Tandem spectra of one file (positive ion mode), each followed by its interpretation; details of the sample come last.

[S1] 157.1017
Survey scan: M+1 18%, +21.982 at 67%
{95.0493, 19};
{102.9913, 10};
{109.8886, 11};
{114.0920, 10};
{129.0703, 45} <C10H9+ (loss of C2H4)>;
{141.0010, 13};
{141.0698, 13} <C11H9+ (loss of CH4)>;
{142.0782, 273} <C11H10+•>;
{157.1017, 999} <precursor>
Assignment: Composition C12H13+; not identified further. Retention 378 s. Collision energy 30.

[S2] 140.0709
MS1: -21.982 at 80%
{56.0000, 15};
{96.0447, 465} <C5H6NO+ (loss of C2H4O)>;
{97.0843, 177};
{113.0793, 61};
{140.0715, 999} <precursor>
Assignment: Ion C7H10NO2+, likely [M+H]+ of C7H9NO2; structure open. Retention 379 s. Collision energy 30.

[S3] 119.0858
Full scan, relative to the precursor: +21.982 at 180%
{65.0382, 44} <C5H5+ (loss of C4H6)>;
{91.0544, 500} <C7H7+ (loss of C2H4)>;
{95.0489, 84};
{96.0528, 241};
{106.9175, 54};
{119.0855, 999} <precursor>
Assignment: Composition C9H11+; not identified further. Retention 378 s. Collision energy 30.

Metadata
Instrument: Thermo Q Exactive Plus Orbitrap
Run details: run type: pooled QC; method: HILIC, positive mode; material: Jejunum
Dataset: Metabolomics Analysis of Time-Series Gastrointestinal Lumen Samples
